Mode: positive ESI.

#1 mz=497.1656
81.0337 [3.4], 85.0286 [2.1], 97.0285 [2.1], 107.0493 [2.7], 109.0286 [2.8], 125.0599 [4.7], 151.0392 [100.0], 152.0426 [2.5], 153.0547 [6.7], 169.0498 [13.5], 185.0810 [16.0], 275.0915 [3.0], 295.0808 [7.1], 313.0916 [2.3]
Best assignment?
The ion is C23H29O12+. Class: Tannins. Elutes at 177 s.
Assigned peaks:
  295.0808 C14H15O7+
  185.0810 C9H13O4+
  169.0498 C8H9O4+
  153.0547 C8H9O3+
  151.0392 C8H7O3+
  125.0599 C7H9O2+

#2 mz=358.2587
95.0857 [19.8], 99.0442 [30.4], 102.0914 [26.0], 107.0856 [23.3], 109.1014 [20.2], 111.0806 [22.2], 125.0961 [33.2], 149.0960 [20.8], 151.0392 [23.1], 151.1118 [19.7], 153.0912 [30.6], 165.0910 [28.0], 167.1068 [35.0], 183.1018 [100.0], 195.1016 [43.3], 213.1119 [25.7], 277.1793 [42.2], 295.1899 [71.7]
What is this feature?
The ion is C19H36NO5+. Elutes at 188 s.
Assigned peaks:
  295.1899 C17H27O4+ (C2H9NO lost)
  277.1793 C17H25O3+ (C2H11NO2 lost)
  213.1119 C11H17O4+
  195.1016 C11H15O3+
  183.1018 C10H15O3+
  167.1068 C10H15O2+
  165.0910 C10H13O2+
  153.0912 C9H13O2+
  151.1118 C10H15O+
  151.0392 C8H7O3+
  149.0960 C10H13O+
  111.0806 C7H11O+
  109.1014 C8H13+
  107.0856 C8H11+
  99.0442 C5H7O2+
  95.0857 C7H11+

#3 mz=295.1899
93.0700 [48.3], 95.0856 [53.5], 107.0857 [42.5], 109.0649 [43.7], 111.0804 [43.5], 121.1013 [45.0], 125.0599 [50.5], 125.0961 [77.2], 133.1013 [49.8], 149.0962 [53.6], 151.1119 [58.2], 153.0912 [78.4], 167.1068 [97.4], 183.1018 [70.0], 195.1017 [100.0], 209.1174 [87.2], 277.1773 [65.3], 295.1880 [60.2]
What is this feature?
Unassigned. Elutes at 189 s.

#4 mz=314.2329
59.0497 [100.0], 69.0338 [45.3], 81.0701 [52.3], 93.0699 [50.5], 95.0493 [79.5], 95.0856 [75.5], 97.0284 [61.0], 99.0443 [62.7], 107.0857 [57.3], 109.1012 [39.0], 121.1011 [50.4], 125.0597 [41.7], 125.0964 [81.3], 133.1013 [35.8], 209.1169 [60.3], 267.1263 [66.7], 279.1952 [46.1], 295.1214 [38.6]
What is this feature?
Ion C17H32NO4+, likely [M+NH4]+ of C17H28O4; structure open. Elutes at 210 s.
Assigned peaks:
  279.1952 C17H27O3+ (H2O + NH3 lost)
  125.0597 C7H9O2+
  109.1012 C8H13+
  107.0857 C8H11+
  99.0443 C5H7O2+
  97.0284 C5H5O2+
  95.0856 C7H11+
  95.0493 C6H7O+
  93.0699 C7H9+
  81.0701 C6H9+
  69.0338 C4H5O+
  59.0497 C3H7O+

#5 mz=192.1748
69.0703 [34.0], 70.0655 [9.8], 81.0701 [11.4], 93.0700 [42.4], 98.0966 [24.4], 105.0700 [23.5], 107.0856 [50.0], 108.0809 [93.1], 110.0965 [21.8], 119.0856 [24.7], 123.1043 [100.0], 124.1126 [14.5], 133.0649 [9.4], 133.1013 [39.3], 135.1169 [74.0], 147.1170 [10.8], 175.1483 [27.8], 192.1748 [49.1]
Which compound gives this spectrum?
The ion is C13H22N+. Elutes at 215 s.
Assigned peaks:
  192.1748 precursor
  175.1483 C13H19+ (NH3 lost)
  147.1170 C11H15+ (C2H7N lost)
  135.1169 C10H15+ (C3H7N lost)
  124.1126 C8H14N+ (C5H8 lost)
  119.0856 C9H11+ (C4H11N lost)
  110.0965 C7H12N+ (C6H10 lost)
  108.0809 C7H10N+ (C6H12 lost)
  107.0856 C8H11+ (C5H11N lost)
  105.0700 C8H9+ (C5H13N lost)
  98.0966 C6H12N+ (C7H10 lost)
  93.0700 C7H9+ (C6H13N lost)
  81.0701 C6H9+
  70.0655 C4H8N+
  69.0703 C5H9+

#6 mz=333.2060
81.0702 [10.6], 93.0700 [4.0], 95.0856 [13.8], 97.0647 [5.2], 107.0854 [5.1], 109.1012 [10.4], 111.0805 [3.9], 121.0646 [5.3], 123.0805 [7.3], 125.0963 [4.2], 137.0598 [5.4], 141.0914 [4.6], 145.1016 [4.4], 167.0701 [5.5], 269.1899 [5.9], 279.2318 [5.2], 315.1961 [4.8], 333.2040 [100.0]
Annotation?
Unassigned. Elutes at 218 s.

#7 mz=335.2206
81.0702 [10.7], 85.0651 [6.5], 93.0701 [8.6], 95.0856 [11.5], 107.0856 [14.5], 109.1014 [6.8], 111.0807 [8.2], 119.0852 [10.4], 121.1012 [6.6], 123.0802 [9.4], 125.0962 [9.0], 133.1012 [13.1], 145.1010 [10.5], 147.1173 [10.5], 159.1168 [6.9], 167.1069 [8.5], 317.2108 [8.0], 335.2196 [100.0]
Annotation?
No annotation. Elutes at 229 s.

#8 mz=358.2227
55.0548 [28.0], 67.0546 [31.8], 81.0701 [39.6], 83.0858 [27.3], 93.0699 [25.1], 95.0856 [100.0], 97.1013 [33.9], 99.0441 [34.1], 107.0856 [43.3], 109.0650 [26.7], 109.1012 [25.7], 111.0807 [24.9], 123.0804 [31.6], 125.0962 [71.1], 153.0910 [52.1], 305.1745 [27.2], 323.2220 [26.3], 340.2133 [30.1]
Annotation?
The ion is C18H32NO6+. Elutes at 229 s.
Assigned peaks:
  340.2133 C18H30NO5+ (H2O lost)
  305.1745 C18H25O4+ (2 H2O + NH3 lost)
  153.0910 C9H13O2+
  111.0807 C7H11O+
  109.1012 C8H13+
  109.0650 C7H9O+
  107.0856 C8H11+
  99.0441 C5H7O2+
  97.1013 C7H13+
  95.0856 C7H11+
  93.0699 C7H9+
  83.0858 C6H11+
  81.0701 C6H9+
  67.0546 C5H7+
  55.0548 C4H7+

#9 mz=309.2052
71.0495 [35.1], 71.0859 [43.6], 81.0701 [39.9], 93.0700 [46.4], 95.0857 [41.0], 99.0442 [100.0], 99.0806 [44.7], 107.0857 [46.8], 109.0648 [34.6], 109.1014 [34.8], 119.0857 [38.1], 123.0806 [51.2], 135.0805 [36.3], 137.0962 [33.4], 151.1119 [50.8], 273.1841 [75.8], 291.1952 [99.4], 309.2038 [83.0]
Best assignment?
No annotation. Elutes at 231 s.

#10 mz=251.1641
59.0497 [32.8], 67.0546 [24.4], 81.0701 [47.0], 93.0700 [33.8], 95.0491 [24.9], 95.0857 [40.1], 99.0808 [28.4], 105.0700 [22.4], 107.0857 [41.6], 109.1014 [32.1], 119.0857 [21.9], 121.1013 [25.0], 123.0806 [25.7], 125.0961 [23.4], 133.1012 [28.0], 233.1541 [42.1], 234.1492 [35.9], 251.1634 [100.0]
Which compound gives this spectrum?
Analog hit: FA 18:3;O2 | [M+H-H2O]+ | delta -42.0470 | -C3H6. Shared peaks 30, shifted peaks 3. That gives C15H23O3+. Treat the relationship as a lead only. Elutes at 235 s.
Assigned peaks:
  251.1634 precursor
  233.1541 C15H21O2+ (H2O lost)
  119.0857 C9H11+
  109.1014 C8H13+
  107.0857 C8H11+
  105.0700 C8H9+
  95.0857 C7H11+
  95.0491 C6H7O+
  93.0700 C7H9+
  81.0701 C6H9+
  67.0546 C5H7+

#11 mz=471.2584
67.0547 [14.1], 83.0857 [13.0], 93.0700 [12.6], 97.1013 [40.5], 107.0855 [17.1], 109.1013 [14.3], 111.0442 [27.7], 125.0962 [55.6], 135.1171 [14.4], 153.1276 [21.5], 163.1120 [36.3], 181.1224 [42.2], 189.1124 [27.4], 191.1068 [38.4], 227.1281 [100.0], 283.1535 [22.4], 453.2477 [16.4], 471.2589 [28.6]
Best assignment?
Ion formula probably C24H39O9+. Elutes at 247 s.
Assigned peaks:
  471.2589 precursor
  453.2477 C24H37O8+ (H2O lost)
  283.1535 C15H23O5+
  227.1281 C12H19O4+
  191.1068 C12H15O2+
  189.1124 C9H17O4+
  181.1224 C11H17O2+
  163.1120 C11H15O+
  153.1276 C10H17O+
  135.1171 C10H15+
  111.0442 C6H7O2+
  109.1013 C8H13+
  107.0855 C8H11+
  97.1013 C7H13+
  93.0700 C7H9+
  83.0857 C6H11+
  67.0547 C5H7+

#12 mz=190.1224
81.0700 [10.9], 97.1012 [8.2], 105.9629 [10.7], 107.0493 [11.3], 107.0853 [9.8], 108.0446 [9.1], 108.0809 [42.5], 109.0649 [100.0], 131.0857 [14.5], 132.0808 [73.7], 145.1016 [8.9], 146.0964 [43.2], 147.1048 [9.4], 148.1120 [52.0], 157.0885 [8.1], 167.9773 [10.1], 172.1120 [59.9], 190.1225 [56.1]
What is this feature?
Ion C12H16NO+, likely [M+H]+ of C12H15NO; structure open. Elutes at 248 s.
Assigned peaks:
  190.1225 precursor
  172.1120 C12H14N+ (H2O lost)
  148.1120 C10H14N+ (C2H2O lost)
  146.0964 C10H12N+ (C2H4O lost)
  145.1016 C11H13+ (CH3NO lost)
  132.0808 C9H10N+ (C3H6O lost)
  131.0857 C10H11+ (C2H5NO lost)
  109.0649 C7H9O+ (C5H7N lost)
  108.0809 C7H10N+ (C5H6O lost)
  108.0446 C6H6NO+ (C6H10 lost)
  107.0853 C8H11+ (C4H5NO lost)
  107.0493 C7H7O+ (C5H9N lost)
  97.1012 C7H13+ (C5H3NO lost)
  81.0700 C6H9+

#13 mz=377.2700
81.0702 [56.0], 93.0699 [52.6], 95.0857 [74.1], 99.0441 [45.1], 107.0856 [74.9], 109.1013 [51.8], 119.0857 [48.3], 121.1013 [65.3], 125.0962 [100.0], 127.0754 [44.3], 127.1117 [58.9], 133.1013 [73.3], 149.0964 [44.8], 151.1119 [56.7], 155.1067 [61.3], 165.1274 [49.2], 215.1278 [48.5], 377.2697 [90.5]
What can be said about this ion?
Ion formula probably C23H37O4+. Elutes at 253 s.
Assigned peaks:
  377.2697 precursor
  215.1278 C11H19O4+
  165.1274 C11H17O+
  155.1067 C9H15O2+
  151.1119 C10H15O+
  149.0964 C10H13O+
  127.1117 C8H15O+
  127.0754 C7H11O2+
  119.0857 C9H11+
  109.1013 C8H13+
  107.0856 C8H11+
  99.0441 C5H7O2+
  95.0857 C7H11+
  93.0699 C7H9+
  81.0702 C6H9+

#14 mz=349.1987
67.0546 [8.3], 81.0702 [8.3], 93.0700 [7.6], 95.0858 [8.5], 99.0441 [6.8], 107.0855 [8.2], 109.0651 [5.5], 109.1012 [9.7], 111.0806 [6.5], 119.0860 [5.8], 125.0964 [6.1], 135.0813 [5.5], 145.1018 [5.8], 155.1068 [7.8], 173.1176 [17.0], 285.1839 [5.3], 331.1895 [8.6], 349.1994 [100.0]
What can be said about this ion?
The ion is C18H30NaO5+. Another ion of the same compound would help confirm this. Elutes at 254 s.
Assigned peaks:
  349.1994 precursor
  331.1895 C18H28NaO4+ (H2O lost)
  285.1839 C17H26NaO2+ (CH2O2 + H2O lost)
  173.1176 C9H17O3+
  155.1068 C9H15O2+
  145.1018 C11H13+
  135.0813 C9H11O+
  119.0860 C9H11+
  111.0806 C7H11O+
  109.1012 C8H13+
  109.0651 C7H9O+
  107.0855 C8H11+
  99.0441 C5H7O2+
  95.0858 C7H11+
  93.0700 C7H9+
  81.0702 C6H9+
  67.0546 C5H7+

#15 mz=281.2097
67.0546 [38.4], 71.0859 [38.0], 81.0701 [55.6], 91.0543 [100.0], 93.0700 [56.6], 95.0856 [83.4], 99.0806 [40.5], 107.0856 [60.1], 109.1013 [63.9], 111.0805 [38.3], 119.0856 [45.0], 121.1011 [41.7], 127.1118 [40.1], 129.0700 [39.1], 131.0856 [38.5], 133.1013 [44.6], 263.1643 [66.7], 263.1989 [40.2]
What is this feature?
The ion is C17H29O3+. Elutes at 254 s.
Assigned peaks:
  131.0856 C10H11+
  129.0700 C10H9+
  127.1118 C8H15O+
  119.0856 C9H11+
  111.0805 C7H11O+
  109.1013 C8H13+
  107.0856 C8H11+
  99.0806 C6H11O+
  95.0856 C7H11+
  93.0700 C7H9+
  91.0543 C7H7+
  81.0701 C6H9+
  71.0859 C5H11+
  67.0546 C5H7+

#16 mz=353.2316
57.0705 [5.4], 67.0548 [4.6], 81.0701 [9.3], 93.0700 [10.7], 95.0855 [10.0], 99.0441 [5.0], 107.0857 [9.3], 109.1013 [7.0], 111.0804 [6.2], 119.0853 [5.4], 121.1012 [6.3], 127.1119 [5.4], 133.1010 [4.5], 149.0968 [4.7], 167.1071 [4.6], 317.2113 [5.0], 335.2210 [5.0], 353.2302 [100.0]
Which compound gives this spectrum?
Unknown. Elutes at 255 s.

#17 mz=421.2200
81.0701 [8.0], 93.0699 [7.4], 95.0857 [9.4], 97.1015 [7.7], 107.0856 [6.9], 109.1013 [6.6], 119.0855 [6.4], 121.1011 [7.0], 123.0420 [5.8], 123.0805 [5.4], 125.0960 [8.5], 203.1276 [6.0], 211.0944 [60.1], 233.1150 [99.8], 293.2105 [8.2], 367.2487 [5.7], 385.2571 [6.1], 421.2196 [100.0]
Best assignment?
Ion C21H34NaO7+, likely [M+Na]+ of C21H34O7; structure open. Elutes at 256 s.
Assigned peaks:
  421.2196 precursor
  293.2105 C18H29O3+
  233.1150 C12H18NaO3+
  211.0944 C9H16NaO4+
  203.1276 C10H19O4+
  123.0420 C5H8NaO2+
  119.0855 C9H11+
  109.1013 C8H13+
  107.0856 C8H11+
  97.1015 C7H13+
  95.0857 C7H11+
  93.0699 C7H9+
  81.0701 C6H9+

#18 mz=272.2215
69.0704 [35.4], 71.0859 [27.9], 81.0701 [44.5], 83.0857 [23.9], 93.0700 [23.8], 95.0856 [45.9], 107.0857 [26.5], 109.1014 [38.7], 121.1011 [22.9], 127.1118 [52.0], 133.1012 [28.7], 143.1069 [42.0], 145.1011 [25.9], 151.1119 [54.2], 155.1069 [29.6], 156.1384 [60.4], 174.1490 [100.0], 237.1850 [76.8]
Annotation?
The ion is C15H30NO3+. Elutes at 262 s.
Assigned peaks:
  237.1850 C15H25O2+ (H2O + NH3 lost)
  174.1490 C9H20NO2+ (C6H10O lost)
  156.1384 C9H18NO+
  155.1069 C9H15O2+
  145.1011 C11H13+
  143.1069 C8H15O2+
  127.1118 C8H15O+
  109.1014 C8H13+
  107.0857 C8H11+
  95.0856 C7H11+
  93.0700 C7H9+
  83.0857 C6H11+
  81.0701 C6H9+
  71.0859 C5H11+
  69.0704 C5H9+

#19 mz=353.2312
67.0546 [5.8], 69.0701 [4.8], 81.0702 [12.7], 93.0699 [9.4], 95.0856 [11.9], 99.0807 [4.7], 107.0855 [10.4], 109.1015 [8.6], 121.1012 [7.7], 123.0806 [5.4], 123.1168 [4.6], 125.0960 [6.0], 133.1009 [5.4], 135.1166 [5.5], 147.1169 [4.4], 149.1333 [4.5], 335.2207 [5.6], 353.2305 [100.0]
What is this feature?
The ion is C20H33O5+. Another ion of the same compound would help confirm this. Elutes at 269 s.
Assigned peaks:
  353.2305 precursor
  335.2207 C20H31O4+ (H2O lost)
  149.1333 C11H17+
  147.1169 C11H15+
  135.1166 C10H15+
  123.1168 C9H15+
  109.1015 C8H13+
  107.0855 C8H11+
  99.0807 C6H11O+
  95.0856 C7H11+
  93.0699 C7H9+
  81.0702 C6H9+
  69.0701 C5H9+
  67.0546 C5H7+

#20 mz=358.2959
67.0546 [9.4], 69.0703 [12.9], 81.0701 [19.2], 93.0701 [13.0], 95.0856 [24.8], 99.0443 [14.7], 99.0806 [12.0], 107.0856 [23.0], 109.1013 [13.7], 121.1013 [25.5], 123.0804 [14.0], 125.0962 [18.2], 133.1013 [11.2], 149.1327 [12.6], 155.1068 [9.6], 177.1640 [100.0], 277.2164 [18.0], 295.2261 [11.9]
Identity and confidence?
Ion formula probably C20H40NO4+. Elutes at 270 s.
Assigned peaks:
  295.2261 C18H31O3+ (C2H9NO lost)
  277.2164 C18H29O2+ (C2H11NO2 lost)
  177.1640 C13H21+
  155.1068 C9H15O2+
  149.1327 C11H17+
  109.1013 C8H13+
  107.0856 C8H11+
  99.0806 C6H11O+
  99.0443 C5H7O2+
  95.0856 C7H11+
  93.0701 C7H9+
  81.0701 C6H9+
  69.0703 C5H9+
  67.0546 C5H7+

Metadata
Sample origin: Homo sapiens
Acquired on: Q Exactive
Study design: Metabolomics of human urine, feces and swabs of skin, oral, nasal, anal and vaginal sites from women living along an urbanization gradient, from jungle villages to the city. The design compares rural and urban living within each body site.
Clinical group: healthy
Method: C18 positive ESI, Q Exactive
Material: anal region
Extract: ethanol-water (9:1)
Title: Amerindians UrbanizationGradient
